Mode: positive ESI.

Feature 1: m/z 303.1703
124.076 [13] C7H10NO+ (loss of C10H13NO2)
138.092 [3]
148.076 [5] C9H10NO+ (loss of C8H13NO2)
166.087 [10] C9H12NO2+ (loss of C8H11NO)
180.102 [35] C10H14NO2+ (loss of C7H9NO)
230.142 [4]
243.124 [4]
243.149 [88] C15H19N2O+ (loss of C2H4O2)
267.150 [3]
285.159 [4] C17H21N2O2+ (loss of H2O)
303.170 [100] C17H23N2O3+ (precursor)
Annotation: C17H23N2O3+; most likely C17H22N2O3 as [M+H]+. No structure assigned. Confidence 0.89. RT = 4.5 min.
Structure candidates for C17H22N2O3 [M+H]+, most likely first: CCC1=C(C)C(=O)NC1=Cc1[nH]c(C)c(CCC(=O)O)c1C, p=17% | CCC1=C(C)C(=O)NC1=Cc1[nH]c(C)c(CC(=O)OC)c1C, p=4% | C=CC1=C(C)C(Cc2[nH]cc(CCC(=O)OC)c2C)NC1=O, p=4% | none of these, p=75%

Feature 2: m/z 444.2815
72.081 [100] C4H10N+
118.087 [34] C5H12NO2+
129.066 [15] C5H9N2O2+
129.102 [9] C6H13N2O+
171.114 [3]
171.149 [71] C9H19N2O+
175.108 [26] C7H15N2O3+
199.144 [43] C10H19N2O2+
201.123 [4] C9H17N2O3+
228.135 [3]
246.145 [29] C10H20N3O4+ (loss of C10H18N2O2)
270.182 [10] C13H24N3O3+ (loss of C7H14N2O3)
Annotation: C20H38N5O6+; most likely C20H37N5O6 as [M+H]+. No structure assigned. Class: Polypeptides. Confidence 0.99. RT = 2.0 min.
Structure candidates for C20H37N5O6 [M+H]+, most likely first: CC(NC(=O)C(NC(=O)C(N)C(C)C)C(C)C)C(=O)NCC(=O)NC(C(=O)O)C(C)C (in silico), p=21% | none of these, p=79%

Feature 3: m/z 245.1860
55.055 [6] C4H7+ (loss of C8H18N2O3)
72.081 [100] C4H10N+ (loss of C8H15NO3)
86.097 [39] C5H12N+ (loss of C7H13NO3)
91.888 [3]
146.118 [68] C7H16NO2+ (loss of C5H9NO)
185.166 [3]
245.186 [7] C12H25N2O3+ (precursor)
Annotation: C12H25N2O3+; most likely C12H24N2O3 as [M+H]+. No structure assigned. Class: Carboxylic acids and derivatives. Confidence 0.99. RT = 2.6 min

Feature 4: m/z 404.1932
115.087 [12] C5H11N2O+
130.065 [6] C9H8N+
132.081 [8] C9H10N+
143.082 [6] C6H11N2O2+
144.081 [19] C10H10N+
159.092 [100] C10H11N2+
170.060 [6] C11H8NO+
187.087 [11] C11H11N2O+
203.081 [6] C11H11N2O2+
245.092 [71] C13H13N2O3+ (loss of C6H13N3O2)
262.118 [29] C13H16N3O3+ (loss of C6H10N2O2)
Annotation: C19H26N5O5+; most likely C19H25N5O5 as [M+H]+. No structure assigned. Confidence 0.99. RT = 1.8 min.
Structure candidates for C19H25N5O5 [M+H]+, most likely first: CC(N)C(=O)NC(C)C(=O)NC(Cc1c[nH]c2ccccc12)C(=O)NCC(=O)O (in silico), p=22% | none of these, p=78%

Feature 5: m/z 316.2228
72.081 [3]
86.097 [100] C5H12N+
132.102 [11] C6H14NO2+ (loss of C9H16N2O2)
157.134 [77] C8H17N2O+ (loss of C7H13NO3)
185.129 [27] C9H17N2O2+ (loss of C6H13NO2)
203.140 [4] C9H19N2O3+ (loss of C6H11NO)
245.186 [4] C12H25N2O3+ (loss of C3H5NO)
Annotation: C15H30N3O4+; most likely C15H29N3O4 as [M+H]+. No structure assigned. Confidence 0.99. RT = 2.7 min.
Structure candidates for C15H29N3O4 [M+H]+, most likely first: Ala-Ile-Ile, CCC(C)C(NC(=O)C(NC(=O)C(C)N)C(C)CC)C(=O)O, p=8% | Ala-Ile-Leu, CCC(C)C(NC(=O)C(C)N)C(=O)NC(CC(C)C)C(=O)O, p=6% | Ala-Leu-Ile, CCC(C)C(NC(=O)C(CC(C)C)NC(=O)C(C)N)C(=O)O, p=5% | Ala-Leu-Leu, CC(C)CC(NC(=O)C(CC(C)C)NC(=O)C(C)N)C(=O)O, p=3% | none of these, p=78%

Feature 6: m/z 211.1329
69.071 [11] C5H9+ from *CC=CCC
91.055 [9] C7H7+ (loss of C5H12O3)
93.071 [12] C7H9+ (loss of C5H10O3)
105.070 [14] C8H9+ (loss of C4H10O3)
107.086 [7] C8H11+ (loss of C4H8O3)
109.065 [12] C7H9O+ (loss of C5H10O2)
133.101 [100] C10H13+ (loss of C2H6O3)
137.060 [10] C8H9O2+ (loss of C4H10O)
147.117 [24] C11H15+ (loss of CH2O2 + H2O)
151.112 [84] C10H15O+ from *C1CCC(=O)C1CC=CCC
155.070 [21] C8H11O3+ from *CC1C(=O)CCC1CC(=O)O
175.112 [12] C12H15O+ (loss of 2 H2O)
193.122 [35] C12H17O2+ (loss of H2O)
211.132 [22] C12H19O3+ (precursor)
Annotation: Jasmonic acid, C12H18O3, [M+H]+, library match (level 2). SMILES O=C(O)CC1CCC(=O)C1CC=CCC. RT = 2.7 min

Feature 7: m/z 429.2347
70.066 [69] C4H8N+
72.082 [16] C4H10N+
185.093 [3]
187.108 [5] C8H15N2O3+
215.105 [5]
215.139 [100] C10H19N2O3+
Annotation: C19H33N4O7+; most likely C19H32N4O7 as [M+H]+. No structure assigned. Confidence 1.00. RT = 1.2 min.
Structure candidates for C19H32N4O7 [M+H]+, most likely first: CC(C)C(N)C(=O)NC(CC(=O)O)C(=O)N1CCCC1C(=O)NC(C(=O)O)C(C)C (in silico), p=22% | none of these, p=78%

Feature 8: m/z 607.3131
148.076 [21] C9H10NO+
166.086 [100] C9H12NO2+
180.102 [13] C10H14NO2+
273.160 [7] C16H21N2O2+
291.170 [23] C16H23N2O3+
303.171 [4]
Annotation: The ion is C33H43N4O7+. Class: Tetrapyrroles and derivatives. Confidence 0.97. RT = 4.5 min

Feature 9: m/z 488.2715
72.082 [100] C4H10N+
84.081 [9] C5H10N+
86.097 [37] C5H12N+
132.102 [16] C6H14NO2+
143.118 [30] C7H15N2O+
158.088 [8]
159.077 [30] C6H11N2O3+
171.112 [31] C8H15N2O2+
187.072 [32] C7H11N2O4+
200.140 [11] C9H18N3O2+
212.105 [9]
258.108 [9] C10H16N3O5+
286.139 [30]
329.179 [10]
Annotation: C21H38N5O8+; most likely C21H37N5O8 as [M+H]+. No structure assigned. Confidence 0.96. RT = 2.2 min.
Structure candidates for C21H37N5O8 [M+H]+, most likely first: CC(C)CC(NC(=O)C(C)NC(=O)C(CC(=O)O)NC(=O)C(C)NC(=O)C(N)C(C)C)C(=O)O (in silico), p=10% | none of these, p=90%

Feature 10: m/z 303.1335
124.076 [26] C7H10NO+ (loss of C9H9NO3)
138.091 [5] C8H12NO+ (loss of C8H7NO3)
180.102 [96] C10H14NO2+ (loss of C6H5NO2)
229.134 [15] C14H17N2O+ (loss of C2H2O3)
243.112 [3]
257.129 [100] C15H17N2O2+ (loss of CH2O2)
259.144 [3]
285.123 [12]
303.134 [13] C16H19N2O4+ (precursor)
Annotation: C16H19N2O4+; most likely C16H18N2O4 as [M+H]+. No structure assigned. Confidence 0.93. RT = 3.3 min.
Structure candidates for C16H18N2O4 [M+H]+, most likely first: C=CC1=C(C)C(=CC2=C(C)C(CCC(=O)O)C(=O)N2)NC1=O, p=17% | none of these, p=83%

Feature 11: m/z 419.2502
60.045 [3]
72.082 [100] C4H10N+
116.071 [8] C5H10NO2+
132.102 [3]
143.082 [10] C6H11N2O2+
161.092 [9] C6H13N2O3+
171.076 [21] C7H11N2O3+
173.128 [4] C8H17N2O2+
189.087 [11] C7H13N2O4+
225.123 [3]
231.170 [28] C11H23N2O3+ (loss of C7H12N2O4)
242.151 [4] C11H20N3O3+ (loss of C7H15NO4)
270.145 [25] C12H20N3O4+ (loss of C6H15NO3)
302.714 [3]
Annotation: C18H35N4O7+; most likely C18H34N4O7 as [M+H]+. No structure assigned. Confidence 0.98. RT = 2.1 min.
Structure candidates for C18H34N4O7 [M+H]+, most likely first: CC(C)CC(NC(=O)C(NC(=O)C(NC(=O)C(N)CO)C(C)O)C(C)C)C(=O)O, p=22% | CCC(C)C(NC(=O)C(NC(=O)C(NC(=O)C(N)CO)C(C)O)C(C)C)C(=O)O (in silico), p=3% | none of these, p=75%

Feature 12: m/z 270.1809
58.066 [27] C3H8N+
70.066 [32] C4H8N+
84.081 [89] C5H10N+ (loss of C8H14N2O3)
110.097 [100] C7H12N+ (loss of C6H12N2O3)
112.112 [6] C7H14N+ (loss of C6H10N2O3)
116.071 [14] C5H10NO2+ (loss of C8H14N2O)
127.123 [65] C7H15N2+ (loss of C6H9NO3)
130.087 [7] C6H12NO2+ (loss of C7H12N2O)
155.118 [16] C8H15N2O+ (loss of C5H9NO2)
173.129 [41] C8H17N2O2+ (loss of C5H7NO)
209.128 [9] C11H17N2O2+ (loss of C2H7NO)
252.170 [21] C13H22N3O2+ (loss of H2O)
253.154 [48] C13H21N2O3+ (loss of NH3)
270.181 [75] C13H24N3O3+ (precursor)
Annotation: C13H24N3O3+; most likely C13H23N3O3 as [M+H]+. No structure assigned. Class: Carboxylic acids and derivatives. Confidence 0.99. RT = 1.6 min

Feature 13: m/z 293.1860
86.097 [18] C5H12N+
120.081 [100] C8H10N+ (loss of C8H15NO3)
146.118 [39] C7H16NO2+ (loss of C9H9NO)
293.186 [4] C16H25N2O3+ (precursor)
Annotation: C16H25N2O3+; most likely C16H24N2O3 as [M+H]+. No structure assigned. Confidence 0.99. RT = 3.3 min.
Structure candidates for C16H24N2O3 [M+H]+, most likely first: COC(=O)C(CC(C)C)NC(=O)C(N)Cc1ccccc1, p=46% | COC(=O)C(Cc1ccccc1)NC(=O)C(N)CC(C)C, p=7% | CCC(C)C(NC(=O)C(N)Cc1ccccc1)C(=O)OC (in silico), p=3% | none of these, p=44%

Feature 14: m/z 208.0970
120.081 [100] C8H10N+ phenylalanine immonium
162.091 [10] C10H12NO+ (loss of CH2O2)
166.086 [21] C9H12NO2+ (loss of C2H2O)
Annotation: [M+H]+ of N-acetylphenylalanine (C11H13NO3); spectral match. C(Cc1ccccc1)(NC(C)=O)C(=O)O. RT = 2.6 min

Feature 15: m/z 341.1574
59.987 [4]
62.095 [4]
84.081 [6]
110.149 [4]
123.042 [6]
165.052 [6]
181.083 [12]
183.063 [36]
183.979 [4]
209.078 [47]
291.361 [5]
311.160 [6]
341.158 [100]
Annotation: No annotation. RT = 3.1 min

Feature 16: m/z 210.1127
95.086 [4] C7H11+ (loss of C4H5NO3)
96.081 [3] C6H10N+ (loss of C5H6O3)
123.081 [5]
124.076 [100] C7H10NO+ (loss of C4H6O2)
164.107 [17]
165.091 [7]
168.102 [5] C9H14NO2+ (loss of C2H2O)
192.102 [11] C11H14NO2+ (loss of H2O)
210.113 [34] C11H16NO3+ (precursor)
Annotation: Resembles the [M+H-2H2O]+ spectrum of pantothenic acid (CC(C)(CO)C(O)C(=O)NCCC(=O)O, m/z 184.0968); the precursor differs by +C2H2. Ion formula C11H16NO3+. The scaffold is a hypothesis. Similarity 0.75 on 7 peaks. RT = 3.0 min

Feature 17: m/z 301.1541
97.066 [8] C6H9O+
101.060 [4]
124.076 [15] C7H10NO+ (loss of C10H11NO2)
135.068 [7]
136.076 [5] C8H10NO+ (loss of C9H11NO2)
148.076 [100] C9H10NO+ (loss of C8H11NO2)
149.084 [5]
231.150 [4]
255.115 [6]
259.145 [4]
273.161 [14]
283.111 [4]
301.156 [12] C17H21N2O3+ (precursor)
Annotation: The ion is C17H21N2O3+. Confidence 1.00. RT = 3.6 min

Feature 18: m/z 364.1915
68.051 [4] C4H6N+
91.055 [7] C7H7+
97.065 [7] C6H9O+
114.055 [55] C5H8NO2+
117.070 [5] C9H9+
124.076 [5] C7H10NO+
159.104 [12] C11H13N+•
196.112 [5] C14H14N+ (loss of C9H12O3)
260.128 [5] C15H18NO3+ (loss of C8H8)
288.175 [5] C21H22N+ (loss of C2H4O3)
300.175 [25] C22H22N+ (loss of CH2O2 + H2O)
318.185 [38] C22H24NO+ (loss of CH2O2)
346.180 [11] C23H24NO2+ (loss of H2O)
364.191 [100] C23H26NO3+ (precursor)
Annotation: Formula only (level 4): C23H25NO3, [M+H]+. RT = 3.7 min

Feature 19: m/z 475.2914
70.066 [73] C4H8N+
72.082 [12] C4H10N+
120.081 [19] C8H10N+
219.149 [10] C13H19N2O+
229.132 [4]
229.155 [100] C11H21N2O3+
247.146 [3]
Annotation: The ion is C25H39N4O5+. Confidence 1.00. RT = 3.4 min

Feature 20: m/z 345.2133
72.081 [53] C4H10N+
86.097 [52] C5H12N+
87.056 [9] C3H7N2O+
127.087 [12] C6H11N2O+
132.102 [6] C6H14NO2+
141.102 [28] C7H13N2O+
155.118 [11] C8H15N2O+ (loss of C7H14N2O4)
169.097 [16] C8H13N2O2+ (loss of C7H16N2O3)
183.113 [14] C9H15N2O2+ (loss of C6H14N2O3)
186.124 [100] C8H16N3O2+ (loss of C7H13NO3)
200.139 [65] C9H18N3O2+ (loss of C6H11NO3)
214.119 [23] C9H16N3O3+ (loss of C6H13NO2)
228.134 [7] C10H18N3O3+ (loss of C5H11NO2)
231.171 [6] C11H23N2O3+ (loss of C4H6N2O2)
Annotation: C15H29N4O5+; most likely C15H28N4O5 as [M+H]+. No structure assigned. Confidence 0.97. RT = 1.9 min

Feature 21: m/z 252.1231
71.050 [5] C4H7O+ from *C(=O)CCC
119.050 [6] C8H7O+ (loss of C5H11NO3)
123.044 [8] C7H7O2+ (loss of C6H11NO2)
136.076 [100] C8H10NO+ tyrosine immonium
147.044 [6] C9H7O2+ (loss of C4H11NO2)
165.055 [42] C9H9O3+ from *C(Cc1ccc(O)cc1)C(=O)O
170.060 [6]
182.081 [49] C9H12NO3+ from *NC(Cc1ccc(O)cc1)C(=O)O
206.118 [6] C12H16NO2+ (loss of CH2O2)
Annotation: [M+H]+ of Tyr-C4:0 (C13H17NO4); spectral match. CCCC(=O)NC(Cc1ccc(O)cc1)C(=O)O. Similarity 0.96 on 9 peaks. RT = 2.5 min

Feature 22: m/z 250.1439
57.071 [12] C4H9+ (loss of C10H11NO3)
85.066 [5] C5H9O+ (loss of C9H11NO2)
120.081 [100] C8H10N+ (loss of C6H10O3)
131.049 [4]
166.086 [77] C9H12NO2+ (loss of C5H8O)
186.068 [4]
241.988 [3]
Annotation: The ion is C14H20NO3+. Class: Carboxylic acids and derivatives. Confidence 1.00. RT = 4.0 min

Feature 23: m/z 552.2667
70.066 [100] C4H8N+
120.081 [9] C8H10N+
162.091 [4]
171.113 [32] C8H15N2O2+
185.092 [7] C8H13N2O3+
199.108 [42] C9H15N2O3+
203.103 [9] C8H15N2O4+
207.113 [24] C11H15N2O2+
221.113 [10] C8H17N2O5+
282.146 [13] C13H20N3O4+
300.155 [12] C13H22N3O5+
318.166 [48] C13H24N3O6+
364.772 [4]
449.907 [4]
Annotation: C25H38N5O9+; most likely C25H37N5O9 as [M+H]+. No structure assigned. Class: Polypeptides. Confidence 0.98. RT = 2.2 min.
Structure candidates for C25H37N5O9 [M+H]+, most likely first: CC(O)C(NC(=O)C(NC(=O)C1CCCN1C(=O)C(Cc1ccccc1)NC(=O)C(N)CO)C(C)O)C(=O)O (in silico), p=20% | none of these, p=80%

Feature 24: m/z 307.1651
124.076 [6] C7H10NO+ (loss of C9H13NO3)
126.091 [4]
136.076 [12] C8H10NO+ (loss of C8H13NO3)
138.092 [31] C8H12NO+ (loss of C8H11NO3)
152.071 [16] C8H10NO2+ (loss of C8H13NO2)
164.071 [100] C9H10NO2+ (loss of C7H13NO2)
166.087 [3]
170.081 [5] C8H12NO3+ (loss of C8H11NO)
182.081 [22] C9H12NO3+ (loss of C7H11NO)
Annotation: The ion is C16H23N2O4+. Confidence 0.99. RT = 3.1 min

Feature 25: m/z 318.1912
59.050 [6] C3H7O+
82.099 [5]
95.086 [7] C7H11+
97.065 [58] C6H9O+
99.045 [100] C5H7O2+
101.060 [12] C5H9O2+
115.076 [14] C6H11O2+
123.081 [6] C8H11O+ (loss of C7H17NO5)
157.086 [25] C8H13O3+ (loss of C7H15NO3)
169.085 [7]
318.192 [12] C15H28NO6+ (precursor)
Annotation: C15H28NO6+; most likely C15H24O6 as [M+NH4]+. No structure assigned. Confidence 0.88. RT = 3.5 min

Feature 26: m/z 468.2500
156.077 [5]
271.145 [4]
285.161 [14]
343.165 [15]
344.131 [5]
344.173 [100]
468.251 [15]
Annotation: Unknown. RT = 3.6 min

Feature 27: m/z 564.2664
70.066 [46] C4H8N+
74.061 [14] C3H8NO+
120.081 [6] C8H10N+
153.102 [7] C8H13N2O+
181.097 [5] C9H13N2O2+
186.092 [3]
187.108 [100] C8H15N2O3+
231.113 [6] C13H15N2O2+
249.123 [11]
259.110 [4]
270.145 [4] C12H20N3O4+
277.120 [5] C14H17N2O4+
288.155 [7] C12H22N3O5+
360.156 [4]
Annotation: C26H38N5O9+; most likely C26H37N5O9 as [M+H]+. No structure assigned. Confidence 1.00. RT = 2.2 min.
Structure candidates for C26H37N5O9 [M+H]+, most likely first: CC(NC(=O)C1CCCN1C(=O)C(NC(=O)C(Cc1ccccc1)NC(=O)C(N)CCC(=O)O)C(C)O)C(=O)O (in silico), p=20% | none of these, p=80%

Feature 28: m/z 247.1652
56.050 [9] C3H6N+ (loss of C8H17NO4)
58.066 [4] C3H8N+ (loss of C8H15NO4)
74.061 [52] C3H8NO+ (loss of C8H15NO3)
84.045 [8] C4H6NO+ (loss of C7H17NO3)
86.097 [51] C5H12N+ (loss of C6H11NO4)
101.072 [6] C4H9N2O+ (loss of C7H14O3)
146.118 [100] C7H16NO2+ (loss of C4H7NO2)
169.134 [5] C9H17N2O+ (loss of C2H6O3)
187.144 [22] C9H19N2O2+ (loss of C2H4O2)
215.139 [4] C10H19N2O3+ (loss of CH4O)
229.155 [6] C11H21N2O3+ (loss of H2O)
247.165 [14] C11H23N2O4+ (precursor)
Annotation: C11H23N2O4+; most likely C11H22N2O4 as [M+H]+. No structure assigned. Class: Carboxylic acids and derivatives. Confidence 1.00. RT = 2.1 min.
Structure candidates for C11H22N2O4 [M+H]+, most likely first: COC(=O)C(CC(C)C)NC(=O)C(N)C(C)O (in silico), p=10% | CCC(C)C(NC(=O)C(N)C(C)O)C(=O)OC (in silico), p=3% | none of these, p=87%

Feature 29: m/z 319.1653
124.076 [5] C7H10NO+ (loss of C10H13NO3)
148.076 [93] C9H10NO+ (loss of C8H13NO3)
166.086 [100] C9H12NO2+ (loss of C8H11NO2)
176.071 [4] C10H10NO2+ (loss of C7H13NO2)
194.081 [52] C10H12NO3+ (loss of C7H11NO)
231.150 [6] C14H19N2O+ (loss of C3H4O3)
273.160 [27] C16H21N2O2+ (loss of CH2O2)
301.156 [13] C17H21N2O3+ (loss of H2O)
Annotation: C17H23N2O4+; most likely C17H22N2O4 as [M+H]+. No structure assigned. Confidence 0.95. RT = 3.5 min

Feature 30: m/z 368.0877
65.039 [6]
92.050 [80]
122.060 [67] C7H8NO+
137.048 [6]
138.056 [6]
139.988 [6]
140.071 [23]
152.071 [100] C8H10NO2+ from *Cc1nccc(OC)c1OC
182.938 [6]
184.043 [60] C8H10NO2S+ from *SCc1nccc(OC)c1OC
185.052 [9] C8H7F2N2O+ from *c1nc2cc(OC(F)F)ccc2[nH]1
319.972 [6]
335.108 [7]
368.088 [81] C16H16F2N3O3S+ (precursor)
Annotation: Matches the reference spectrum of Pantoprazole sulfide. Formula C16H15F2N3O3S, ion [M+H]+, structure COc1ccnc(CSc2nc3cc(OC(F)F)ccc3[nH]2)c1OC. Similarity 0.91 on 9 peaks. RT = 3.7 min

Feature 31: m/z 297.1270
56.050 [44] C3H6N+
61.011 [9] C2H5S+
104.053 [100] C4H10NS+ from *C(N)CCSC
120.081 [10] C8H10N+ phenylalanine immonium
166.086 [16] C9H12NO2+ from *NC(Cc1ccccc1)C(=O)O
232.097 [4] C13H14NO3+ (loss of CH7NS)
249.123 [8] C13H17N2O3+ (loss of CH4S)
297.130 [5] C14H21N2O3S+ (precursor)
Annotation: H-Met-Phe-OH, C14H20N2O3S, [M+H]+, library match (level 2). SMILES CSCCC(N)C(=O)NC(Cc1ccccc1)C(=O)O. RT = 2.3 min

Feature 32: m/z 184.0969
96.081 [7] C6H10N+ (loss of C3H4O3)
110.061 [15] C6H8NO+ (loss of C3H6O2)
122.097 [6] C8H12N+ (loss of CH2O3)
124.076 [100] C7H10NO+ (loss of C2H4O2)
138.092 [27] C8H12NO+ (loss of CH2O2)
166.086 [24] C9H12NO2+ (loss of H2O)
184.097 [69] C9H14NO3+ (precursor)
Annotation: C9H14NO3+; most likely C9H13NO3 as [M+H]+. No structure assigned. Confidence 0.91. RT = 2.4 min.
Structure candidates for C9H13NO3 [M+H]+, most likely first: CC1(C)OC(=O)C2C(=O)NCCC21, p=7% | O=C(O)CC12CCCN1C(=O)CC2 (in silico), p=4% | none of these, p=89%

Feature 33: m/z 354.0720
101.043 [6]
108.045 [9]
110.061 [70]
126.055 [48] C6H8NO2+
134.864 [6]
138.055 [81] C7H8NO2+
170.027 [57] C7H8NO2S+ (loss of C8H6F2N2O)
185.052 [18] C8H7F2N2O+ (loss of C7H7NO2S)
226.780 [6]
253.199 [6]
354.072 [100] C15H14F2N3O3S+ (precursor)
Annotation: Level 3: C15H13F2N3O3S | [M+H]+ | 4'-O-Demethyl pantoprazole sulfide or isomer | c1cc(=O)c(OC)c(CSc2nc3ccc(OC(F)F)cc3[nH]2)[nH]1. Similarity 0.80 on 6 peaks. RT = 3.5 min

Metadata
Organism or sample type: Homo sapiens
MS platform: Q Exactive
Preparation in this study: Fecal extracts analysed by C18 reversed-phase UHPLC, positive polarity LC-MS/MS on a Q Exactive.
This injection: material: feces; time: day 05; method: C18 RP-UHPLC, positive LC-MS/MS, Q Exactive
Study: SEED - Hyperbaric Follow-Up Nov 2020
MassIVE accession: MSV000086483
